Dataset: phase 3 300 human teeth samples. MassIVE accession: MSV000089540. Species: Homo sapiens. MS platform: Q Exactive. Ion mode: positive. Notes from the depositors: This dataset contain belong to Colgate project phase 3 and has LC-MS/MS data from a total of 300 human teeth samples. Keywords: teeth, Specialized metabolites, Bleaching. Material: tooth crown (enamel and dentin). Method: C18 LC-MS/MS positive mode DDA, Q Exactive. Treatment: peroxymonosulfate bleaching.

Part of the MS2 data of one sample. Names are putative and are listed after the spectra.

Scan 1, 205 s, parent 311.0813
92.0494 (14) C6H6N+
108.0447 (27) C6H6NO+
155.0689 (4)
156.0118 (100) C6H6NO2S+
156.0772 (97) C6H10N3O2+
157.0157 (3)
190.8188 (2)
218.0237 (19) C6H8N3O4S+
245.1036 (33) C12H13N4O2+
311.0813 (66) C12H15N4O4S+ (precursor)
Scan 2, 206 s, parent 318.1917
59.0497 (12) C3H7O+
69.0704 (5) C5H9+
70.0656 (8)
81.0704 (7) C6H9+
83.0492 (9) C5H7O+
85.0650 (8) C5H9O+
95.0858 (19) C7H11+
97.0651 (90) C6H9O+
98.0682 (24)
99.0443 (42) C5H7O2+
99.0807 (100) C6H11O+
100.0478 (21)
100.0839 (6)
101.0599 (43) C5H9O2+
102.0634 (8)
109.0651 (17) C7H9O+
109.1015 (10) C8H13+
111.0443 (12) C6H7O2+
111.0805 (10) C7H11O+
113.0599 (42) C6H9O2+
115.0758 (37) C6H11O2+
116.0794 (9)
121.1016 (13) C9H13+
123.0807 (28)
125.0602 (25) C7H9O2+
127.0756 (19) C7H11O2+
139.0757 (7) C8H11O2+
139.1125 (8) C9H15O+
141.0920 (6) C8H13O2+
143.0707 (7) C7H11O3+
165.0914 (5) C10H13O2+
167.1069 (8) C10H15O2+
169.0863 (7) C9H13O3+
183.1037 (5)
195.1029 (6)
199.0532 (5)
Scan 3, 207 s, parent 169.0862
55.0548 (11) C4H7+
57.0341 (4) C3H5O+
67.0547 (6) C5H7+
69.0703 (18) C5H9+
72.0813 (5)
75.9585 (3)
79.0545 (3)
81.0703 (8) C6H9+
82.0736 (4)
83.0858 (26) C6H11+
84.9600 (3)
85.0651 (4) C5H9O+
88.9531 (8)
89.0712 (8)
90.0869 (3)
93.0702 (38) C7H9+
95.0492 (4)
95.0856 (10) C7H11+
97.0651 (6) C6H9O+
100.1123 (87)
107.0858 (25) C8H11+
109.0646 (6) C7H9O+
109.1014 (30)
110.0687 (13)
111.0445 (9) C6H7O2+
111.0808 (100) C7H11O+
111.1165 (4)
113.0601 (22) C6H9O2+
125.0965 (72) C8H13O+
128.1443 (4)
135.1174 (4)
142.1465 (5)
153.0914 (26)
153.1284 (10)
Scan 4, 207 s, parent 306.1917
55.0548 (7) C4H7+
57.0341 (4) C3H5O+
59.0497 (11) C3H7O+
67.0547 (12) C5H7+
69.0345 (4)
69.0703 (11) C5H9+
71.0492 (5) C4H7O+
79.0546 (8) C6H7+
81.0704 (10) C6H9+
95.0494 (6) C6H7O+
97.0650 (44) C6H9O+
99.0444 (17) C5H7O2+
101.0599 (19) C5H9O2+
111.0807 (20) C7H11O+
113.0601 (100) C6H9O2+
123.0807 (7)
159.1327 (4)
Scan 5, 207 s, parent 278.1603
55.0548 (7) C4H7+
57.0340 (15) C3H5O+
59.0497 (7) C3H7O+
69.0704 (18) C5H9+
73.0651 (6) C4H9O+
74.0687 (4)
79.0546 (7) C6H7+
85.0287 (5) C4H5O2+
87.0440 (4)
95.0860 (5) C7H11+
97.0650 (100) C6H9O+
98.0688 (4)
99.0443 (7) C5H7O2+
99.0805 (10) C6H11O+
101.0598 (14) C5H9O2+
107.9671 (21)
109.0651 (9) C7H9O+
109.1016 (9) C8H13+
111.0441 (5) C6H7O2+
111.0805 (5) C7H11O+
113.0599 (11) C6H9O2+
115.0758 (85) C6H11O2+
116.0796 (4)
123.0806 (12)
125.0601 (22) C7H9O2+
127.0758 (10) C7H11O2+
137.0722 (3)
137.0962 (8) C9H13O+
155.1067 (4) C9H15O2+
165.0916 (10) C10H13O2+
169.0862 (10) C9H13O3+
278.1644 (32)
Scan 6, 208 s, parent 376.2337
55.0549 (8) C4H7+
55.9891 (5)
57.0341 (8) C3H5O+
59.0497 (7) C3H7O+
70.0655 (9)
74.0970 (10)
81.0700 (7) C6H9+
81.9559 (6)
93.0700 (13) C7H9+
95.0494 (15) C6H7O+
95.0858 (28) C7H11+
97.0650 (100) C6H9O+
99.0444 (55) C5H7O2+
99.0808 (7) C6H11O+
101.0601 (29) C5H9O2+
107.0861 (7) C8H11+
109.0650 (21) C7H9O+
109.1016 (18) C8H13+
110.0677 (7)
111.0443 (16) C6H7O2+
111.0808 (21) C7H11O+
113.0600 (32) C6H9O2+
115.0103 (6)
115.0757 (44) C6H11O2+
121.1017 (17) C9H13+
123.0808 (51)
137.0968 (18) C9H13O+
139.0760 (14) C8H11O2+
139.1127 (9) C9H15O+
141.0911 (14) C8H13O2+
153.0909 (15) C9H13O2+
155.1075 (9) C9H15O2+
165.9712 (7)
169.0864 (25) C9H13O3+
179.1071 (12) C11H15O2+
199.0971 (11) C10H15O4+
Scan 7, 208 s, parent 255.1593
93.0700 (8) C7H9+
95.0855 (12) C7H11+
97.0650 (16) C6H9O+
99.0440 (7) C5H7O2+
101.0598 (7) C5H9O2+
107.0857 (7) C8H11+
109.0651 (12) C7H9O+
109.1015 (13) C8H13+
111.0443 (16) C6H7O2+
111.0807 (13) C7H11O+
113.0601 (10) C6H9O2+
119.0863 (9) C9H11+
121.1015 (10) C9H13+
123.0806 (31)
133.1015 (12) C10H13+
135.1170 (8) C10H15+
137.0966 (28) C9H13O+
139.0757 (11) C8H11O2+
139.1120 (9) C9H15O+
149.0600 (9)
149.0962 (6) C10H13O+
149.1327 (7) C11H17+
151.0757 (5) C9H11O2+
151.1124 (10) C10H15O+
159.1171 (19) C12H15+
161.0964 (9) C11H13O+
167.0859 (100) C13H11+
167.1069 (8) C10H15O2+
173.1335 (11) C13H17+
177.0916 (7) C11H13O2+
177.1281 (10) C12H17O+
179.1076 (20) C11H15O2+
191.1071 (10) C12H15O2+
191.1433 (10) C13H19O+
209.1534 (9) C13H21O2+
219.1384 (12) C14H19O2+
Scan 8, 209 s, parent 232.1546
55.0548 (5) C4H7+
57.0340 (6) C3H5O+
59.0497 (10) C3H7O+
69.0702 (12) C5H9+
73.0652 (5) C4H9O+
79.0546 (9) C6H7+
81.0703 (4)
82.0653 (5)
95.0858 (22) C7H11+
97.0650 (100) C6H9O+
98.0682 (4)
99.0443 (37) C5H7O2+
99.0916 (22)
101.0600 (11) C5H9O2+
105.0702 (10) C8H9+
109.0650 (6) C7H9O+
109.1014 (20) C8H13+
111.0808 (6) C7H11O+
113.0602 (8) C6H9O2+
115.0757 (11) C6H11O2+
121.1016 (5) C9H13+
123.0806 (34)
125.0604 (5) C7H9O2+
131.0499 (6)
133.0662 (5) C9H9O+
137.0970 (18) C9H13O+
151.1116 (5) C10H15O+
155.1070 (13) C9H15O2+
157.0860 (8) C8H13O3+
179.1066 (7) C11H15O2+
188.1073 (10)
197.1173 (6) C11H17O3+
200.1074 (11)
204.1393 (5)
214.0860 (5)
214.1239 (6)
Scan 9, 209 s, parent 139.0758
93.0698 (5) C7H9+
97.0650 (19) C6H9O+
111.0809 (6) C7H11O+
121.0286 (2)
121.1018 (9)
139.0759 (100) C8H11O2+ (precursor)
Scan 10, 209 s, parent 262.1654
57.0340 (12) C3H5O+
59.0495 (11) C3H7O+
70.0655 (8)
79.9641 (6)
97.0650 (23) C6H9O+
99.0445 (9) C5H7O2+
99.0808 (49) C6H11O+
101.0601 (49) C5H9O2+
109.0650 (40) C7H9O+
110.0692 (7)
111.0442 (9) C6H7O2+
111.0806 (9) C7H11O+
113.0599 (26) C6H9O2+
115.0754 (7) C6H11O2+
120.9265 (5)
121.1015 (17) C9H13+
123.0809 (22)
125.0967 (12) C8H13O+
127.0762 (32) C7H11O2+
135.9067 (7)
139.1122 (9) C9H15O+
155.0388 (7)
163.1127 (7) C11H15O+
167.1069 (9) C10H15O2+
169.0864 (100) C9H13O3+
170.0908 (7)
191.1075 (10) C12H15O2+
227.1279 (12) C12H19O4+
244.1337 (8)
Scan 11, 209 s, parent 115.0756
55.0184 (4)
55.0548 (17) C4H7+
57.0341 (38) C3H5O+
59.0496 (7) C3H7O+
69.0704 (20) C5H9+
70.0657 (6)
71.0295 (7)
72.0811 (18)
74.0967 (5)
75.0444 (12) C3H7O2+
79.0546 (7) C6H7+
86.0605 (5)
93.1212 (4)
97.0650 (100) C6H9O+
112.9867 (4)
115.0756 (25) C6H11O2+ (precursor)
Scan 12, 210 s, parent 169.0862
79.0543 (4)
81.0702 (27) C6H9+
85.0647 (3)
89.0599 (4)
98.0603 (7)
99.0804 (5) C6H11O+
109.0651 (100) C7H9O+
109.1015 (5)
110.0682 (4)
111.0445 (27) C6H7O2+
123.0808 (35)
123.1172 (5)
127.0758 (18) C7H11O2+
151.0757 (7) C9H11O2+
169.0868 (20) C9H13O3+ (precursor)
Scan 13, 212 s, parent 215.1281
55.0547 (4)
57.0341 (6) C3H5O+
59.0498 (2)
67.0545 (3)
69.0703 (9) C5H9+
72.0810 (4)
79.0546 (3)
92.0042 (2)
95.0857 (9) C7H11+
97.0650 (42) C6H9O+
99.0442 (15) C5H7O2+
99.0807 (3)
101.0598 (3)
105.0701 (4)
109.1015 (9) C8H13+
113.1276 (2)
115.0756 (2)
120.9580 (2)
121.1017 (11) C9H13+
123.0808 (100)
124.0844 (8)
133.1020 (3)
137.0959 (3)
151.1129 (3)
188.8396 (2)
Scan 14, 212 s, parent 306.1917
55.0548 (6) C4H7+
57.0340 (9) C3H5O+
59.0497 (10) C3H7O+
67.0546 (10) C5H7+
69.0704 (15) C5H9+
71.0494 (7) C4H7O+
73.0650 (3)
79.0546 (10) C6H7+
81.0702 (5) C6H9+
95.0494 (5) C6H7O+
97.0650 (38) C6H9O+
98.0365 (4)
99.0443 (12) C5H7O2+
101.0599 (11) C5H9O2+
111.0809 (17) C7H11O+
113.0600 (100) C6H9O2+
137.0965 (3)
213.9625 (3)
250.2192 (3)
255.7915 (3)
261.0652 (3)
303.6920 (4)
Scan 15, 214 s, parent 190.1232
58.0657 (10) C3H8N+
61.9301 (1)
76.9084 (1)
86.0602 (3) C4H8NO+
91.0543 (2)
98.0603 (3) C5H8NO+
105.0702 (63) C8H9+
106.0735 (3)
113.0595 (2)
131.0861 (3) C10H11+
164.1588 (2)
170.7980 (2)
190.1231 (100) C12H16NO+ (precursor)
Scan 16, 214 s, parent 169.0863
54.9444 (3)
55.0548 (13) C4H7+
57.0341 (12) C3H5O+
67.0547 (7) C5H7+
69.0703 (18) C5H9+
72.0447 (4)
72.0813 (6)
79.0546 (7) C6H7+
81.0702 (7) C6H9+
83.0860 (22) C6H11+
85.0653 (4) C5H9O+
87.9842 (4)
88.9528 (14)
89.0711 (7)
93.0701 (26) C7H9+
95.0857 (7) C7H11+
97.0651 (11) C6H9O+
100.1123 (85)
101.0604 (5) C5H9O2+
107.0856 (22) C8H11+
109.0651 (8) C7H9O+
109.1014 (11)
110.0684 (9)
111.0445 (7) C6H7O2+
111.0807 (100) C7H11O+
113.0601 (42) C6H9O2+
124.0849 (6)
125.0966 (58) C8H13O+
126.0545 (3)
128.0788 (4)
128.1437 (6)
142.1471 (5)
153.0916 (16)
Scan 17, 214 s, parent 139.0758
61.0038 (1)
91.0215 (2)
93.0701 (5) C7H9+
97.0650 (17) C6H9O+
111.0804 (3) C7H11O+
111.9689 (3)
121.0648 (2) C8H9O+
121.1015 (8)
139.0760 (100) C8H11O2+ (precursor)
Scan 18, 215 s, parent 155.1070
52.9977 (5)
55.0548 (9) C4H7+
57.0340 (10) C3H5O+
67.0547 (26) C5H7+
69.0704 (10) C5H9+
70.0700 (5)
76.0136 (6)
79.0550 (8) C6H7+
81.0703 (19) C6H9+
85.0286 (13) C4H5O2+
94.0738 (7)
95.0857 (100) C7H11+
97.0650 (49) C6H9O+
99.0442 (19) C5H7O2+
109.0652 (18) C7H9O+
109.1016 (82) C8H13+
113.0597 (9) C6H9O2+
113.0964 (16) C7H13O+
123.0809 (12)
137.0967 (30) C9H13O+
155.1071 (35) C9H15O2+ (precursor)

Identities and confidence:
1 (311.0813): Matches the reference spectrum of Sulfadimethoxine. Formula C12H14N4O4S, ion [M+H]+, structure c1cc(N)ccc1S(=O)(=O)Nc1cc(OC)nc(OC)n1. The spectrum does not separate it from Sulfadoxine (COc1ncnc(NS(=O)(=O)c2ccc(N)cc2)c1OC). Class: Benzenoids > Benzene and substituted derivatives.
2 (318.1917): Likely formula C15H24O6 ([M+NH4]+, ion C15H28NO6+).
3 (169.0862): The ion is C9H13O3+.
4 (306.1917): The ion is C14H28NO6+.
5 (278.1603): Likely formula C12H20O6 ([M+NH4]+, ion C12H24NO6+).
6 (376.2337): Likely formula C18H30O7 ([M+NH4]+, ion C18H34NO7+). Estimated probability 0.93.
7 (255.1593): The ion is C14H23O4+. Estimated probability 1.00.
8 (232.1546): Likely formula C11H18O4 ([M+NH4]+, ion C11H22NO4+). Estimated probability 0.94.
9 (139.0758): The ion is C8H11O2+.
Possible structures for C8H10O2 [M+H]+ (probability): Anisyl alcohol, COc1ccc(CO)cc1, p=0.05; [(E)-hex-2-en-4-ynyl] acetate, CC#CC=CCOC(C)=O, p=0.04; 3-Acetyl-2,5-dimethylfuran, CC(=O)c1cc(C)oc1C, p=0.03; none of these, p=0.88
10 (262.1654): Likely formula C12H20O5 ([M+NH4]+, ion C12H24NO5+).
11 (115.0756): The ion is C6H11O2+.
12 (169.0862): The ion is C9H13O3+. Estimated probability 1.00.
13 (215.1281): Likely formula C11H18O4 ([M+H]+, ion C11H19O4+).
14 (306.1917): Likely formula C14H24O6 ([M+NH4]+, ion C14H28NO6+).
15 (190.1232): Likely formula C12H15NO ([M+H]+, ion C12H16NO+). Estimated probability 0.86.
Possible structures (probability): 1-(2-phenylethyl)pyrrolidin-2-one, O=C1CCCN1CCc1ccccc1 as [M+H]+, p=0.06; 4-(2-phenylethylamino)butanoic acid, O=C(O)CCCNCCc1ccccc1 as [M+H-H2O]+, p=0.05; none of these, p=0.89
16 (169.0863): The ion is C9H13O3+. Estimated probability 1.00.
17 (139.0758): The ion is C8H11O2+. Estimated probability 1.00.
Possible structures for C8H10O2 [M+H]+ (probability): Anisyl alcohol, COc1ccc(CO)cc1, p=0.05; [(E)-hex-2-en-4-ynyl] acetate, CC#CC=CCOC(C)=O, p=0.04; 3-Acetyl-2,5-dimethylfuran, CC(=O)c1cc(C)oc1C, p=0.03; none of these, p=0.88
18 (155.1070): The ion is C9H15O2+.
